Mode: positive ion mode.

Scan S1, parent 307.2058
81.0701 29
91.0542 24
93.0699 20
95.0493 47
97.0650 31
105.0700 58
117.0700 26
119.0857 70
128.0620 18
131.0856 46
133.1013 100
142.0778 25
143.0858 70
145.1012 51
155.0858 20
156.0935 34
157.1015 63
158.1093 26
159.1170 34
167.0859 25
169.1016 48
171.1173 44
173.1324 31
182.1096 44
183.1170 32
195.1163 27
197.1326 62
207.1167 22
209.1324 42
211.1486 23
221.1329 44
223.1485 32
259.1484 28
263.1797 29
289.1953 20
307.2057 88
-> Best ion formula, uncertain: C22H27O+. Confidence 0.81. Retention 4.6 min.
Annotated peaks: 307.2057 = C22H27O+ precursor | 289.1953 = C22H25+ (H2O lost) | 263.1797 = C20H23+ (C2H4O lost) | 259.1484 = C20H19+ (C2H8O lost) | 223.1485 = C17H19+ (C5H8O lost) | 221.1329 = C17H17+ (C5H10O lost) | 211.1486 = C16H19+ (C6H8O lost) | 209.1324 = C16H17+ (C6H10O lost) | 207.1167 = C16H15+ (C6H12O lost) | 197.1326 = C15H17+ (C7H10O lost) | 195.1163 = C15H15+ (C7H12O lost) | 183.1170 = C14H15+ (C8H12O lost) | 182.1096 = C14H14+• | 173.1324 = C13H17+ (C9H10O lost) | 171.1173 = C13H15+ (C9H12O lost) | 169.1016 = C13H13+ (C9H14O lost) | 167.0859 = C13H11+ (C9H16O lost) | 159.1170 = C12H15+ (C10H12O lost) | 158.1093 = C12H14+• | 157.1015 = C12H13+ (C10H14O lost) | 156.0935 = C12H12+• | 155.0858 = C12H11+ (C10H16O lost) | 145.1012 = C11H13+ (C11H14O lost) | 143.0858 = C11H11+ (C11H16O lost) | 142.0778 = C11H10+• | 133.1013 = C10H13+ (C12H14O lost) | 131.0856 = C10H11+ (C12H16O lost) | 128.0620 = C10H8+• | 119.0857 = C9H11+ (C13H16O lost) | 117.0700 = C9H9+ (C13H18O lost) | 105.0700 = C8H9+ | 97.0650 = C6H9O+ | 95.0493 = C6H7O+ | 93.0699 = C7H9+ | 91.0542 = C7H7+ | 81.0701 = C6H9+

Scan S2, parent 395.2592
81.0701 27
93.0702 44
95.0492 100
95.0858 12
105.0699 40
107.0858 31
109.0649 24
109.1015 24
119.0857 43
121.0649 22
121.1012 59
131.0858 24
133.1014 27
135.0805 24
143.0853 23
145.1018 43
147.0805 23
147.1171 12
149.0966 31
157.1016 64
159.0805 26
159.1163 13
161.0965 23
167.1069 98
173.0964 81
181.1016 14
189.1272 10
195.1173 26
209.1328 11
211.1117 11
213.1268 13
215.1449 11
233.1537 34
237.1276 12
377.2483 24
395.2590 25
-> Best ion formula, uncertain: C26H35O3+. Confidence 0.78. Retention 4.2 min.
Annotated peaks: 395.2590 = C26H35O3+ precursor | 377.2483 = C26H33O2+ (H2O lost) | 237.1276 = C17H17O+ (C9H18O2 lost) | 233.1537 = C15H21O2+ (C11H14O lost) | 213.1268 = C15H17O+ (C11H18O2 lost) | 211.1117 = C15H15O+ (C11H20O2 lost) | 209.1328 = C16H17+ (C10H18O3 lost) | 195.1173 = C15H15+ | 189.1272 = C13H17O+ | 181.1016 = C14H13+ | 173.0964 = C12H13O+ | 167.1069 = C10H15O2+ | 161.0965 = C11H13O+ | 159.1163 = C12H15+ | 159.0805 = C11H11O+ | 157.1016 = C12H13+ | 149.0966 = C10H13O+ | 147.1171 = C11H15+ | 147.0805 = C10H11O+ | 145.1018 = C11H13+ | 143.0853 = C11H11+ | 135.0805 = C9H11O+ | 133.1014 = C10H13+ | 131.0858 = C10H11+ | 121.1012 = C9H13+ | 121.0649 = C8H9O+ | 119.0857 = C9H11+ | 109.1015 = C8H13+ | 109.0649 = C7H9O+ | 107.0858 = C8H11+ | 105.0699 = C8H9+ | 95.0858 = C7H11+ | 95.0492 = C6H7O+ | 93.0702 = C7H9+ | 81.0701 = C6H9+

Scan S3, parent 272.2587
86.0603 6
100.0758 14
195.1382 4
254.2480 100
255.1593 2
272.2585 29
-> C16H34NO2+; most likely C16H33NO2 as [M+H]+. No structure assigned. Confidence 0.80. Retention 4.6 min.
Candidates for C16H33NO2 [M+H]+, with the chance of each: CCCCCCCCCCCCN1CCOC(O)C1 (in silico): 0.11 | other: 0.89
Annotated peaks: 272.2585 = C16H34NO2+ precursor | 254.2480 = C16H32NO+ (H2O lost) | 100.0758 = C5H10NO+ (C11H24O lost) | 86.0603 = C4H8NO+ (C12H26O lost)

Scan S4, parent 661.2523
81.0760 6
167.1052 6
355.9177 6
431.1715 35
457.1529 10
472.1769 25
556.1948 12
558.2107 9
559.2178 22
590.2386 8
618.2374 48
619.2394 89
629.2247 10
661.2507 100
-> Not annotated. Retention 4.3 min.

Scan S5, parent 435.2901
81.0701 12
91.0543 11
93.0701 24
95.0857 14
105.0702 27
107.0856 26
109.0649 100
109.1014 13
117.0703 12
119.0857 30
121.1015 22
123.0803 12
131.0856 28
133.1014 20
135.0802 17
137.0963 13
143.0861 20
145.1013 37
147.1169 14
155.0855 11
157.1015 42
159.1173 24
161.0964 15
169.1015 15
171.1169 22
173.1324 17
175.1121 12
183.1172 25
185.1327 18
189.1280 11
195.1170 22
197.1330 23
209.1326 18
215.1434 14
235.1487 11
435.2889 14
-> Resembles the [M+H]+ spectrum of Drospirenone (CC12CCC(=O)C=C1C1CC1C1C2CCC2(C)C1C1CC1C21CCC(=O)O1, m/z 367.2268); the precursor differs by +C5H8. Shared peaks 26, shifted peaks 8. So [M+H]+ of C29H38O3. Treat the relationship as a lead only. Retention 5.0 min.
Annotated peaks: 435.2889 = C29H39O3+ precursor | 235.1487 = C18H19+ | 215.1434 = C15H19O+ | 209.1326 = C16H17+ | 197.1330 = C15H17+ | 195.1170 = C15H15+ | 189.1280 = C13H17O+ | 185.1327 = C14H17+ | 175.1121 = C12H15O+ | 173.1324 = C13H17+ | 171.1169 = C13H15+ | 169.1015 = C13H13+ | 161.0964 = C11H13O+ | 159.1173 = C12H15+ | 157.1015 = C12H13+ | 155.0855 = C12H11+ | 147.1169 = C11H15+ | 145.1013 = C11H13+ | 143.0861 = C11H11+ | 137.0963 = C9H13O+ | 135.0802 = C9H11O+ | 133.1014 = C10H13+ | 131.0856 = C10H11+ | 123.0803 = C8H11O+ | 121.1015 = C9H13+ | 119.0857 = C9H11+ | 117.0703 = C9H9+ | 109.0649 = C7H9O+ | 107.0856 = C8H11+ | 105.0702 = C8H9+

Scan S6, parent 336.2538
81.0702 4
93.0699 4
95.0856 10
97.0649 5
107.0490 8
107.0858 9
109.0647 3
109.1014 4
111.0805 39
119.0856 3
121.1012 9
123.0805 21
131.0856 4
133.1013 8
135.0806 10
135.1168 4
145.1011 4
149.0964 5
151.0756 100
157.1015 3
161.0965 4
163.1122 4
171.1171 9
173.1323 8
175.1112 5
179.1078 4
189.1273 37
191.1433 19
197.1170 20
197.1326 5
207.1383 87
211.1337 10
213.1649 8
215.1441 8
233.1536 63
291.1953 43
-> Composition C20H34NO3+; not identified further. Confidence 0.99. Retention 4.1 min.
Annotated peaks: 291.1953 = C18H27O3+ (C2H7N lost) | 233.1536 = C15H21O2+ (C5H13NO lost) | 211.1337 = C12H19O3+ (C8H15N lost) | 207.1383 = C13H19O2+ (C7H15NO lost) | 197.1170 = C11H17O3+ (C9H17N lost) | 191.1433 = C13H19O+ (C7H15NO2 lost) | 189.1273 = C13H17O+ (C7H17NO2 lost) | 179.1078 = C11H15O2+ (C9H19NO lost) | 175.1112 = C12H15O+ (C8H19NO2 lost) | 173.1323 = C13H17+ (C7H17NO3 lost) | 171.1171 = C13H15+ (C7H19NO3 lost) | 151.0756 = C9H11O2+ (C11H23NO lost) | 149.0964 = C10H13O+ (C10H21NO2 lost) | 135.0806 = C9H11O+ | 133.1013 = C10H13+ | 123.0805 = C8H11O+ | 121.1012 = C9H13+ | 111.0805 = C7H11O+ | 107.0858 = C8H11+ | 107.0490 = C7H7O+ | 97.0649 = C6H9O+ | 95.0856 = C7H11+ | 93.0699 = C7H9+ | 81.0702 = C6H9+

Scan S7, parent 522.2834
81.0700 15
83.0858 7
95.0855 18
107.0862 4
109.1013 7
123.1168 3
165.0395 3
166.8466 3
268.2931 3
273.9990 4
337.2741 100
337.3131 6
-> Composition C24H45NO9P+; not identified further. Confidence 1.00. Retention 4.9 min.
Annotated peaks: 337.2741 = C21H37O3+ (C3H8NO6P lost) | 109.1013 = C8H13+ | 107.0862 = C8H11+ | 95.0855 = C7H11+ | 83.0858 = C6H11+ | 81.0700 = C6H9+

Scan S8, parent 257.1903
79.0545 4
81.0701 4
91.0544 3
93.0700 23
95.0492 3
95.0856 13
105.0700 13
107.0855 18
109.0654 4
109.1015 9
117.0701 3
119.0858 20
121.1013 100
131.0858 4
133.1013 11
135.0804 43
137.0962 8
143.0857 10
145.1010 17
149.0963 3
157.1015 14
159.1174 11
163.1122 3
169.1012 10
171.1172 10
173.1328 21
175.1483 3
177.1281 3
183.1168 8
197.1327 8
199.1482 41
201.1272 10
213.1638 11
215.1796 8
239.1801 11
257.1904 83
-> Composition C18H25O+; not identified further. Confidence 1.00. Retention 4.6 min.
Annotated peaks: 257.1904 = C18H25O+ precursor | 239.1801 = C18H23+ (H2O lost) | 215.1796 = C16H23+ (C2H2O lost) | 213.1638 = C16H21+ (C2H4O lost) | 201.1272 = C14H17O+ (C4H8 lost) | 199.1482 = C15H19+ (C3H6O lost) | 197.1327 = C15H17+ (C3H8O lost) | 183.1168 = C14H15+ (C4H10O lost) | 173.1328 = C13H17+ (C5H8O lost) | 171.1172 = C13H15+ (C5H10O lost) | 169.1012 = C13H13+ (C5H12O lost) | 159.1174 = C12H15+ (C6H10O lost) | 157.1015 = C12H13+ (C6H12O lost) | 145.1010 = C11H13+ (C7H12O lost) | 143.0857 = C11H11+ (C7H14O lost) | 137.0962 = C9H13O+ (C9H12 lost) | 135.0804 = C9H11O+ (C9H14 lost) | 133.1013 = C10H13+ (C8H12O lost) | 131.0858 = C10H11+ (C8H14O lost) | 121.1013 = C9H13+ (C9H12O lost) | 119.0858 = C9H11+ (C9H14O lost) | 109.1015 = C8H13+ (C10H12O lost) | 107.0855 = C8H11+ (C10H14O lost) | 105.0700 = C8H9+ (C10H16O lost) | 95.0856 = C7H11+ (C11H14O lost) | 93.0700 = C7H9+ (C11H16O lost)

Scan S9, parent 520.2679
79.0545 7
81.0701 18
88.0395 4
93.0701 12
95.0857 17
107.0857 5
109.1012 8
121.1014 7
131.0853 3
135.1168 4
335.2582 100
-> Composition C24H43NO9P+; not identified further. Confidence 0.99. Retention 4.7 min.
Annotated peaks: 335.2582 = C21H35O3+ (C3H8NO6P lost) | 121.1014 = C9H13+ | 109.1012 = C8H13+ | 107.0857 = C8H11+ | 95.0857 = C7H11+ | 93.0701 = C7H9+ | 81.0701 = C6H9+ | 79.0545 = C6H7+

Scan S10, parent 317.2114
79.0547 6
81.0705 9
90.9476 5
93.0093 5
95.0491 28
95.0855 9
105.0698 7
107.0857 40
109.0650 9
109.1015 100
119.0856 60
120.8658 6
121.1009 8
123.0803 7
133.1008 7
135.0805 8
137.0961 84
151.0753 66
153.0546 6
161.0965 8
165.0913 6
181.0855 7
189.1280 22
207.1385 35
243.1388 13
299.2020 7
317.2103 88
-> Composition C20H29O3+; not identified further. Confidence 1.00. Retention 4.6 min.
Annotated peaks: 317.2103 = C20H29O3+ precursor | 299.2020 = C20H27O2+ (H2O lost) | 243.1388 = C16H19O2+ (C4H10O lost) | 207.1385 = C13H19O2+ (C7H10O lost) | 189.1280 = C13H17O+ (C7H12O2 lost) | 181.0855 = C10H13O3+ (C10H16 lost) | 165.0913 = C10H13O2+ (C10H16O lost) | 161.0965 = C11H13O+ (C9H16O2 lost) | 153.0546 = C8H9O3+ (C12H20 lost) | 151.0753 = C9H11O2+ (C11H18O lost) | 137.0961 = C9H13O+ (C11H16O2 lost) | 135.0805 = C9H11O+ (C11H18O2 lost) | 133.1008 = C10H13+ (C10H16O3 lost) | 123.0803 = C8H11O+ (C12H18O2 lost) | 121.1009 = C9H13+ (C11H16O3 lost) | 119.0856 = C9H11+ (C11H18O3 lost) | 109.1015 = C8H13+ | 109.0650 = C7H9O+ | 107.0857 = C8H11+ | 105.0698 = C8H9+ | 95.0855 = C7H11+ | 95.0491 = C6H7O+ | 81.0705 = C6H9+ | 79.0547 = C6H7+

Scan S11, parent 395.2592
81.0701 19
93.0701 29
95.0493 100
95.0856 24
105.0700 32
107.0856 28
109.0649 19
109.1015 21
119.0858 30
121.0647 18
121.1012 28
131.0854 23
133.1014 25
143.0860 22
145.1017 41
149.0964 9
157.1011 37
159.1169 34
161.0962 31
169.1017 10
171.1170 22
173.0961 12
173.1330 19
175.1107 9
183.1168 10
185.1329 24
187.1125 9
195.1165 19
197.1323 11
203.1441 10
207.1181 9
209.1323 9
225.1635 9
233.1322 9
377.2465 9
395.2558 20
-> Composition C26H35O3+; not identified further. Confidence 0.99. Retention 4.6 min.
Annotated peaks: 395.2558 = C26H35O3+ precursor | 377.2465 = C26H33O2+ (H2O lost) | 233.1322 = C18H17+ (C8H18O3 lost) | 225.1635 = C17H21+ (C9H14O3 lost) | 209.1323 = C16H17+ (C10H18O3 lost) | 203.1441 = C14H19O+ (C12H16O2 lost) | 197.1323 = C15H17+ (C11H18O3 lost) | 195.1165 = C15H15+ | 187.1125 = C13H15O+ | 185.1329 = C14H17+ | 183.1168 = C14H15+ | 173.1330 = C13H17+ | 173.0961 = C12H13O+ | 171.1170 = C13H15+ | 169.1017 = C13H13+ | 161.0962 = C11H13O+ | 159.1169 = C12H15+ | 157.1011 = C12H13+ | 149.0964 = C10H13O+ | 145.1017 = C11H13+ | 143.0860 = C11H11+ | 133.1014 = C10H13+ | 131.0854 = C10H11+ | 121.1012 = C9H13+ | 121.0647 = C8H9O+ | 119.0858 = C9H11+ | 109.1015 = C8H13+ | 109.0649 = C7H9O+ | 107.0856 = C8H11+ | 105.0700 = C8H9+ | 95.0856 = C7H11+ | 95.0493 = C6H7O+ | 93.0701 = C7H9+ | 81.0701 = C6H9+

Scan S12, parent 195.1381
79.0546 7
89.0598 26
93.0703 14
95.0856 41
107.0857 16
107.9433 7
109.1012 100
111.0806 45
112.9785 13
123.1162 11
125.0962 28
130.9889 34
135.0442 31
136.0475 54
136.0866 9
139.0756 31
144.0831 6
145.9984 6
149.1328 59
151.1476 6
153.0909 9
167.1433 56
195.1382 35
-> Composition C12H19O2+; not identified further. Confidence 1.00. Retention 4.1 min.
Annotated peaks: 195.1382 = C12H19O2+ precursor | 167.1433 = C11H19O+ (CO lost) | 153.0909 = C9H13O2+ (C3H6 lost) | 151.1476 = C11H19+ (CO2 lost) | 149.1328 = C11H17+ (CH2O2 lost) | 139.0756 = C8H11O2+ (C4H8 lost) | 125.0962 = C8H13O+ (C4H6O lost) | 123.1162 = C9H15+ (C3H4O2 lost) | 111.0806 = C7H11O+ (C5H8O lost) | 109.1012 = C8H13+ (C4H6O2 lost) | 107.0857 = C8H11+ (C4H8O2 lost) | 95.0856 = C7H11+ (C5H8O2 lost) | 93.0703 = C7H9+ (C5H10O2 lost) | 79.0546 = C6H7+ (C6H12O2 lost)

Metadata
Sample origin: Cucumis melo (melon)
MS platform: Q Exactive
Time: 5 days
Treatment: Bacillus subtilis 3610 alone
Material: leaves
Project: bacterized leaves
Accession: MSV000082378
